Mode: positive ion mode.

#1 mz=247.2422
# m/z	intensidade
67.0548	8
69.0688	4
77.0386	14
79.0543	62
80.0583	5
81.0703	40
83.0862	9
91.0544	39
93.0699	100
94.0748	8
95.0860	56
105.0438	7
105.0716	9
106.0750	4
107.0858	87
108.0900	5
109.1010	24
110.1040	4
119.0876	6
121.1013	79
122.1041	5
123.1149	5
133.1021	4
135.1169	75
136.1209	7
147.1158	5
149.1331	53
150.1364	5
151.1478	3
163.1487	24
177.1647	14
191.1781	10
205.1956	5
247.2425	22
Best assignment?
Ion formula C18H31+; adduct and structure open. Observed at 7.8 min.
Peak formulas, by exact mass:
  247.2425 C18H31+ precursor
  205.1956 C15H25+ (loss of C3H6)
  177.1647 C13H21+ (loss of C5H10)
  163.1487 C12H19+ (loss of C6H12)
  149.1331 C11H17+ (loss of C7H14)
  135.1169 C10H15+
  121.1013 C9H13+
  109.1010 C8H13+
  107.0858 C8H11+
  95.0860 C7H11+
  93.0699 C7H9+
  91.0544 C7H7+
  83.0862 C6H11+
  81.0703 C6H9+
  79.0543 C6H7+
  77.0386 C6H5+
  67.0548 C5H7+

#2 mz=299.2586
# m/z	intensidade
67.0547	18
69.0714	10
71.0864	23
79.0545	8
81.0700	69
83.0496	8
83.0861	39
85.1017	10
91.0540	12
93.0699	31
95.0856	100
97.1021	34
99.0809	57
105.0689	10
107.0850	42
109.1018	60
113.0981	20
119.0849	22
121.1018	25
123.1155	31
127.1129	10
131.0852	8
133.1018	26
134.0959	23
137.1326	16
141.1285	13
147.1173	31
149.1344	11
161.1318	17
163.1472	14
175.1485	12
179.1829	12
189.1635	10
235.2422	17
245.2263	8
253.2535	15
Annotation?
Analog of FA 18:2;O; mass difference +2.0157, +H2. Ion C18H35O3+, neutral C18H34O3. Treat the relationship as a lead only. Observed at 7.8 min.
Peak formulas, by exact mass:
  245.2263 C18H29+ (loss of 3 H2O)
  147.1173 C11H15+
  141.1285 C9H17O+
  137.1326 C10H17+
  133.1018 C10H13+
  131.0852 C10H11+
  127.1129 C8H15O+
  121.1018 C9H13+
  119.0849 C9H11+
  109.1018 C8H13+
  107.0850 C8H11+
  99.0809 C6H11O+
  97.1021 C7H13+
  95.0856 C7H11+
  93.0699 C7H9+
  91.0540 C7H7+
  85.1017 C6H13+
  83.0861 C6H11+
  83.0496 C5H7O+
  81.0700 C6H9+
  79.0545 C6H7+
  71.0864 C5H11+
  67.0547 C5H7+

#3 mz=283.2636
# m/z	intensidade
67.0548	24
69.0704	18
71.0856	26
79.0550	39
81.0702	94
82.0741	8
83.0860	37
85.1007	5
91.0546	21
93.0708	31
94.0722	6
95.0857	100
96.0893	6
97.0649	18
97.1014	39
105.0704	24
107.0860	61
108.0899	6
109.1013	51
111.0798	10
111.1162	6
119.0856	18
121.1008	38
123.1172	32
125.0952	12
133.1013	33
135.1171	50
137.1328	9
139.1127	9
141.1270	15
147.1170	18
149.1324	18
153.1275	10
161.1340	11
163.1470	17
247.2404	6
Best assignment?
C18H34O2, [M+H]+: FA 18:1 or an isomer (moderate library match). Compound class: fatty acid. Observed at 7.9 min.
Peak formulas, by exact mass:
  149.1324 C11H17+
  147.1170 C11H15+
  141.1270 C9H17O+
  139.1127 C9H15O+
  137.1328 C10H17+
  135.1171 C10H15+
  133.1013 C10H13+
  123.1172 C9H15+
  121.1008 C9H13+
  119.0856 C9H11+
  111.1162 C8H15+
  111.0798 C7H11O+
  109.1013 C8H13+
  107.0860 C8H11+
  97.1014 C7H13+
  97.0649 C6H9O+
  95.0857 C7H11+
  93.0708 C7H9+
  85.1007 C6H13+
  83.0860 C6H11+
  81.0702 C6H9+
  79.0550 C6H7+
  71.0856 C5H11+
  69.0704 C5H9+
  67.0548 C5H7+

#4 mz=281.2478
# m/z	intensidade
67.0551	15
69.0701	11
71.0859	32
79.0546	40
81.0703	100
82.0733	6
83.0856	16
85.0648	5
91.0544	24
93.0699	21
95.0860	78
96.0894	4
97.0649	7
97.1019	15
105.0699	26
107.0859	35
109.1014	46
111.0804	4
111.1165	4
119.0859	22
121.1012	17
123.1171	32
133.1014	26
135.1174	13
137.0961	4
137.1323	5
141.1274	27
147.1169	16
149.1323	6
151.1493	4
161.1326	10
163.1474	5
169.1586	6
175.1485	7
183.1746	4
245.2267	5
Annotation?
Ion formula C18H33O2+; adduct and structure open. Class: Fatty Acyls. Observed at 7.9 min.
Peak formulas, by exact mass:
  245.2267 C18H29+ (loss of 2 H2O)
  183.1746 C12H23O+ (loss of C6H10O)
  169.1586 C11H21O+
  149.1323 C11H17+
  147.1169 C11H15+
  141.1274 C9H17O+
  137.1323 C10H17+
  135.1174 C10H15+
  133.1014 C10H13+
  123.1171 C9H15+
  121.1012 C9H13+
  119.0859 C9H11+
  109.1014 C8H13+
  107.0859 C8H11+
  105.0699 C8H9+
  97.1019 C7H13+
  97.0649 C6H9O+
  95.0860 C7H11+
  93.0699 C7H9+
  91.0544 C7H7+
  85.0648 C5H9O+
  83.0856 C6H11+
  81.0703 C6H9+
  79.0546 C6H7+
  71.0859 C5H11+
  69.0701 C5H9+
  67.0551 C5H7+

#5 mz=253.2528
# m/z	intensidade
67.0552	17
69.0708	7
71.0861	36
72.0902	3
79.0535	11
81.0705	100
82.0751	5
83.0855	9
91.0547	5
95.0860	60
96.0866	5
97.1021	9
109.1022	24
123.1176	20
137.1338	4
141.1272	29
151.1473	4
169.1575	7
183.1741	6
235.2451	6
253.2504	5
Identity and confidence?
Ion formula C17H33O+; adduct and structure open. Class: Fatty Acyls. Observed at 7.9 min.
Peak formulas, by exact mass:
  253.2504 C17H33O+ precursor
  183.1741 C12H23O+ (loss of C5H10)
  141.1272 C9H17O+
  123.1176 C9H15+
  109.1022 C8H13+
  97.1021 C7H13+
  95.0860 C7H11+
  83.0855 C6H11+
  81.0705 C6H9+
  79.0535 C6H7+
  71.0861 C5H11+
  69.0708 C5H9+
  67.0552 C5H7+

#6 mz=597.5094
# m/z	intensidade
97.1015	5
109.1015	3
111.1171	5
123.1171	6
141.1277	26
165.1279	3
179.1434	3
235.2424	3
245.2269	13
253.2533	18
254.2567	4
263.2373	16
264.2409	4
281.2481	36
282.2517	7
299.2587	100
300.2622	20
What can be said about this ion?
Ion formula C36H69O6+; adduct and structure open. Observed at 7.9 min.
Peak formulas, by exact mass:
  299.2587 C18H35O3+
  281.2481 C18H33O2+
  263.2373 C18H31O+
  253.2533 C17H33O+
  245.2269 C18H29+
  141.1277 C9H17O+
  123.1171 C9H15+
  111.1171 C8H15+
  97.1015 C7H13+

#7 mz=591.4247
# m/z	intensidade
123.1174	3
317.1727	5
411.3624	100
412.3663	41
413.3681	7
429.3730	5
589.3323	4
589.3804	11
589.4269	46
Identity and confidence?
C35H59O7+; most likely C35H58O7 as [M+H]+. No structure assigned. Observed at 8.5 min.
Structure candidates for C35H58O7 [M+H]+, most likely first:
  0.47 CCC(CCC(C)C1CCC2C3C(=O)C=C4CC(OC5OC(CO)C(O)C(O)C5O)CCC4(C)C3CCC12C)C(C)C
  0.53 none of these
Peak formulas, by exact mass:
  429.3730 C29H49O2+
  411.3624 C29H47O+

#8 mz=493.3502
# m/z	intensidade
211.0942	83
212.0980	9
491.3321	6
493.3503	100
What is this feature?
Ion formula C27H50NaO6+; adduct and structure open. Observed at 8.7 min.
Peak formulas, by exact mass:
  493.3503 C27H50NaO6+ precursor
  211.0942 C9H16NaO4+

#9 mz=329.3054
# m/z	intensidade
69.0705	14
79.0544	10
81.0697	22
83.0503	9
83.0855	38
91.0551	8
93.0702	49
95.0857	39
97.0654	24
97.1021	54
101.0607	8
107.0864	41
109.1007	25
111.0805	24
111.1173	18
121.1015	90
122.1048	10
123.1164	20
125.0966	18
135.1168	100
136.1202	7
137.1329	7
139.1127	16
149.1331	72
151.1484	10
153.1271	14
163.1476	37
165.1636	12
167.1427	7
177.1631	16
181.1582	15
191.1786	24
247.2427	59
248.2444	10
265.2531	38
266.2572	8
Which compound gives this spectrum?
C20H41O3+; most likely C20H40O3 as [M+H]+. No structure assigned. Class: Fatty Acyls. Observed at 9.0 min.
Structure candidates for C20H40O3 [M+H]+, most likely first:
  0.08 ethyl 18-hydroxyoctadecanoate, CCOC(=O)CCCCCCCCCCCCCCCCCO
  0.06 ethyl 12-hydroxyoctadecanoate, CCCCCCC(O)CCCCCCCCCCC(=O)OCC
  0.04 ethyl 10-hydroxyoctadecanoate, CCCCCCCCC(O)CCCCCCCCC(=O)OCC
  0.82 none of these
Peak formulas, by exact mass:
  265.2531 C18H33O+ (loss of C2H8O2)
  247.2427 C18H31+ (loss of C2H10O3)
  177.1631 C13H21+
  167.1427 C11H19O+
  165.1636 C12H21+
  163.1476 C12H19+
  153.1271 C10H17O+
  151.1484 C11H19+
  149.1331 C11H17+
  139.1127 C9H15O+
  137.1329 C10H17+
  135.1168 C10H15+
  125.0966 C8H13O+
  123.1164 C9H15+
  121.1015 C9H13+
  111.1173 C8H15+
  111.0805 C7H11O+
  109.1007 C8H13+
  107.0864 C8H11+
  101.0607 C5H9O2+
  97.1021 C7H13+
  97.0654 C6H9O+
  95.0857 C7H11+
  93.0702 C7H9+
  91.0551 C7H7+
  83.0855 C6H11+
  81.0697 C6H9+
  79.0544 C6H7+
  69.0705 C5H9+

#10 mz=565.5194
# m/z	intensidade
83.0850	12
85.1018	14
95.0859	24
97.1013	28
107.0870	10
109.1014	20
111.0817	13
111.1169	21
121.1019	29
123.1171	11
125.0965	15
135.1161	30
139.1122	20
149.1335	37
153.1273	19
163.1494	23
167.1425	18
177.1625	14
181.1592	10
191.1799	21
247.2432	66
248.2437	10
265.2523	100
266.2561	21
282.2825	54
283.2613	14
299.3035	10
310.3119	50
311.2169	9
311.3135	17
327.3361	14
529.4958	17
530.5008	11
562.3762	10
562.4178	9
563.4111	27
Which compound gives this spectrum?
Ion formula C36H69O4+; adduct and structure open. Class: Fatty Acyls. Observed at 9.1 min.
Peak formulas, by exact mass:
  265.2523 C18H33O+
  247.2432 C18H31+
  191.1799 C14H23+
  181.1592 C12H21O+
  167.1425 C11H19O+
  163.1494 C12H19+
  153.1273 C10H17O+
  149.1335 C11H17+
  139.1122 C9H15O+
  125.0965 C8H13O+
  123.1171 C9H15+
  121.1019 C9H13+
  111.1169 C8H15+
  109.1014 C8H13+
  97.1013 C7H13+
  95.0859 C7H11+
  85.1018 C6H13+
  83.0850 C6H11+

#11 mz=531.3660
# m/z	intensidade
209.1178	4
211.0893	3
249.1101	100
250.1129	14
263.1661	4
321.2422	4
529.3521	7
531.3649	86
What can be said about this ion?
C30H52NaO6+; most likely C30H52O6 as [M+Na]+. No structure assigned. Observed at 9.1 min.
Peak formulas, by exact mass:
  531.3649 C30H52NaO6+ precursor
  249.1101 C12H18NaO4+

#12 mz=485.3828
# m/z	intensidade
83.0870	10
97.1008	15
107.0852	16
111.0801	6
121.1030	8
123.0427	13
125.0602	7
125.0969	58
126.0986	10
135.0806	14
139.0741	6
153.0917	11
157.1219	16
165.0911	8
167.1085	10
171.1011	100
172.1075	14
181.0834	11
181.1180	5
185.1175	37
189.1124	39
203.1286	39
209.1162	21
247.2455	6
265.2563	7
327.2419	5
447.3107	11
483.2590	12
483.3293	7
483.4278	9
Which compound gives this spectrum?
C28H53O6+; most likely C28H52O6 as [M+H]+. No structure assigned. Observed at 9.5 min.
Peak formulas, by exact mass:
  203.1286 C10H19O4+
  189.1124 C9H17O4+
  185.1175 C10H17O3+
  171.1011 C9H15O3+
  165.0911 C10H13O2+
  157.1219 C9H17O2+
  153.0917 C9H13O2+
  135.0806 C9H11O+
  125.0969 C8H13O+
  125.0602 C7H9O2+
  111.0801 C7H11O+
  107.0852 C8H11+
  97.1008 C7H13+

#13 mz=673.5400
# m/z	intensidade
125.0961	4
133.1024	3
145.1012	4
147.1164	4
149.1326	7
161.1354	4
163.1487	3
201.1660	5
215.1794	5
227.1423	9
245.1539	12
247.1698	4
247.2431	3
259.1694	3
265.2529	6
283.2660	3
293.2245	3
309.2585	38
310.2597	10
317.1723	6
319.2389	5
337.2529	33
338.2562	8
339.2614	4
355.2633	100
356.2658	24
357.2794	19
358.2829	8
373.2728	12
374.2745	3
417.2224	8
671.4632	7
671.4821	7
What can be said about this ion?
C42H73O6+; most likely C42H72O6 as [M+H]+. No structure assigned. Class: Steroids and steroid derivatives. Observed at 10.1 min.
Structure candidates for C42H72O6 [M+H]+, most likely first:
  0.09 CCCCCCC(O)CCCCCCCCCCC(=O)OC1CCC2(C)C(CCC3C2CC(=O)C2(C)C(C(C)CCC(=O)O)CCC32)C1 (in silico)
  0.07 CCCCCCCCC=CCCCCCCCC(=O)OC1CCC2(C)C(C1)CC(O)C1C2CC(O)C2(C)C(C(C)CCC(=O)O)CCC12
  0.84 none of these
Peak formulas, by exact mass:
  373.2728 C24H37O3+
  357.2794 C24H37O2+
  355.2633 C24H35O2+
  337.2529 C24H33O+
  309.2585 C23H33+
  265.2529 C18H33O+
  245.1539 C16H21O2+
  215.1794 C16H23+
  149.1326 C11H17+
  145.1012 C11H13+

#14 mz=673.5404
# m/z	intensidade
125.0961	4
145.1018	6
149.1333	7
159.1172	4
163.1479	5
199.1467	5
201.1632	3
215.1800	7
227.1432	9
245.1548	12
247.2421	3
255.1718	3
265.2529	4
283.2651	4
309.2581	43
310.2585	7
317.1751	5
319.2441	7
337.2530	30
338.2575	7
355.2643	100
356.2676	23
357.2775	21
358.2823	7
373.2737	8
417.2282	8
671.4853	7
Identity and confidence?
C42H73O6+; most likely C42H72O6 as [M+H]+. No structure assigned. Class: Steroids and steroid derivatives. Observed at 10.1 min.
Structure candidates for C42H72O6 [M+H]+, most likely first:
  0.09 CCCCCCC(O)CCCCCCCCCCC(=O)OC1CCC2(C)C(CCC3C2CC(=O)C2(C)C(C(C)CCC(=O)O)CCC32)C1 (in silico)
  0.07 CCCCCCCCC=CCCCCCCCC(=O)OC1CCC2(C)C(C1)CC(O)C1C2CC(O)C2(C)C(C(C)CCC(=O)O)CCC12
  0.84 none of these
Peak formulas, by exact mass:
  373.2737 C24H37O3+
  355.2643 C24H35O2+
  337.2530 C24H33O+
  319.2441 C24H31+
  317.1751 C19H25O4+
  309.2581 C23H33+
  245.1548 C16H21O2+
  227.1432 C16H19O+
  215.1800 C16H23+
  163.1479 C12H19+
  149.1333 C11H17+
  145.1018 C11H13+

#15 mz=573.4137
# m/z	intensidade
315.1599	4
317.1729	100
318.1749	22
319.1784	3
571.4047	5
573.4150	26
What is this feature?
C33H58NaO6+; most likely C33H58O6 as [M+Na]+. No structure assigned. Observed at 10.2 min.
Peak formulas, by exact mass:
  573.4150 C33H58NaO6+ precursor
  317.1729 C17H26NaO4+

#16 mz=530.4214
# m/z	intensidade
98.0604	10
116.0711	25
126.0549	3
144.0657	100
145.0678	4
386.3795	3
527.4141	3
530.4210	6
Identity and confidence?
Level 4: C33H56NO4+. Observed at 10.3 min.
Peak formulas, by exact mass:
  530.4210 C33H56NO4+ precursor
  144.0657 C6H10NO3+
  116.0711 C5H10NO2+
  98.0604 C5H8NO+

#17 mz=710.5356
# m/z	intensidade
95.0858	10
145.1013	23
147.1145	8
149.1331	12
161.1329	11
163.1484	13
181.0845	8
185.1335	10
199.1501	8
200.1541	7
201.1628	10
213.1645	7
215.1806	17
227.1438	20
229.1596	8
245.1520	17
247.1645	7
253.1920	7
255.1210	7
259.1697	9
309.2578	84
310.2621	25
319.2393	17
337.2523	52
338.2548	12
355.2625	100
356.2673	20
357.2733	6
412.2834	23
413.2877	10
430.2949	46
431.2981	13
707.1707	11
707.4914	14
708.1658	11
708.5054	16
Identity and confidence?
C44H72NO6+; most likely C44H71NO6 as [M+H]+. No structure assigned. Class: Steroids and steroid derivatives. Observed at 10.4 min.
Structure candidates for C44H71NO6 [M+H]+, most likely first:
  0.21 CCCCCC=CCC=CCCCCCCCC(=O)OC1CCC2(C)C(CCC3C2CC(=O)C2(C)C(C(C)CCC(=O)NCC(=O)O)CCC32)C1 (in silico)
  0.79 none of these
Peak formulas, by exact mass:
  430.2949 C26H40NO4+
  412.2834 C23H40O6+•
  355.2625 C24H35O2+
  337.2523 C24H33O+
  309.2578 C23H33+
  259.1697 C17H23O2+
  229.1596 C16H21O+
  227.1438 C16H19O+
  215.1806 C16H23+
  213.1645 C16H21+
  185.1335 C14H17+
  163.1484 C12H19+
  161.1329 C12H17+
  149.1331 C11H17+
  145.1013 C11H13+
  95.0858 C7H11+

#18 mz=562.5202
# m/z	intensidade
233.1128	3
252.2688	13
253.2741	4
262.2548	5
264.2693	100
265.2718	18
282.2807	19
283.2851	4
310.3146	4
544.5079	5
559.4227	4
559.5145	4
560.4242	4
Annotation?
Head-group and chain ions give ceramide: Cer 18:1;O2/18:2, C36H67NO3, [M+H]+. Observed at 11.0 min.
Peak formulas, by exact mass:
  544.5079 C36H66NO2+ (loss of H2O)
  282.2807 C18H36NO+
  264.2693 C18H34N+
  252.2688 C17H34N+

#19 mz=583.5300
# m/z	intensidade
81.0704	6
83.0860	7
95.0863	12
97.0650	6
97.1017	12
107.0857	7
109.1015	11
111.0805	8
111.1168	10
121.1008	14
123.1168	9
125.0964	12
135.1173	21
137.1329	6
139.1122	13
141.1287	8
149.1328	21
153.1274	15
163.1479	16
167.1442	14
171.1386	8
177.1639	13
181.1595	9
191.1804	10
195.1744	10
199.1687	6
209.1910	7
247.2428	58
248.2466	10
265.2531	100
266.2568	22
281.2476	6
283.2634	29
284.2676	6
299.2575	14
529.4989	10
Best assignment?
C36H71O5+; most likely C36H70O5 as [M+H]+. No structure assigned. Class: Fatty Acyls. Observed at 11.1 min.
Structure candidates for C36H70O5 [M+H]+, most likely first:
  0.13 12-(12-hydroxyoctadecanoyloxy)octadecanoic acid, CCCCCCC(O)CCCCCCCCCCC(=O)OC(CCCCCC)CCCCCCCCCCC(=O)O
  0.06 12-(7-hydroxyoctadecanoyloxy)octadecanoic acid, CCCCCCCCCCCC(O)CCCCCC(=O)OC(CCCCCC)CCCCCCCCCCC(=O)O
  0.81 none of these
Peak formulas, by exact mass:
  529.4989 C36H65O2+ (loss of 3 H2O)
  299.2575 C18H35O3+
  283.2634 C18H35O2+
  281.2476 C18H33O2+
  265.2531 C18H33O+
  247.2428 C18H31+
  209.1910 C14H25O+
  199.1687 C12H23O2+
  195.1744 C13H23O+
  191.1804 C14H23+
  181.1595 C12H21O+
  177.1639 C13H21+
  171.1386 C10H19O2+
  167.1442 C11H19O+
  163.1479 C12H19+
  153.1274 C10H17O+
  149.1328 C11H17+
  139.1122 C9H15O+
  137.1329 C10H17+
  135.1173 C10H15+
  125.0964 C8H13O+
  123.1168 C9H15+
  121.1008 C9H13+
  111.1168 C8H15+
  111.0805 C7H11O+
  109.1015 C8H13+
  107.0857 C8H11+
  97.1017 C7H13+
  97.0650 C6H9O+
  95.0863 C7H11+
  83.0860 C6H11+
  81.0704 C6H9+

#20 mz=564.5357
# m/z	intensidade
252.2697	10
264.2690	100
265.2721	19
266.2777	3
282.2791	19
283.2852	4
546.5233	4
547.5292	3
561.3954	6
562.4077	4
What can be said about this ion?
Lipid: Cer 18:1;O2/18:1 (C36H69NO3, [M+H]+). Observed at 11.4 min.
Peak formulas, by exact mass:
  546.5233 C36H68NO2+ (loss of H2O)
  282.2791 C18H36NO+
  264.2690 C18H34N+
  252.2697 C17H34N+

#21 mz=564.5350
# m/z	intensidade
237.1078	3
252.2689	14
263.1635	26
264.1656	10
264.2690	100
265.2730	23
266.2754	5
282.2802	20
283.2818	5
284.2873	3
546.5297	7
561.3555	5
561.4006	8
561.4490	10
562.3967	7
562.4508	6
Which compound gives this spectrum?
Level 3: Cer 18:1;O2/18:1 | C36H69NO3 | [M+H]+. Observed at 11.6 min.
Peak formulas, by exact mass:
  282.2802 C18H36NO+
  264.2690 C18H34N+
  252.2689 C17H34N+

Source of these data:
Source: Homo sapiens
Acquired on: maXis
Study design: Human fecal samples analysed by untargeted LC-MS metabolomics.
Preparation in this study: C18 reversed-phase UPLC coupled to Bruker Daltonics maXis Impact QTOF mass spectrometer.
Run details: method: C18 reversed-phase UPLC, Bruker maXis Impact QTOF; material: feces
Dataset: ONR - Human- QTOF
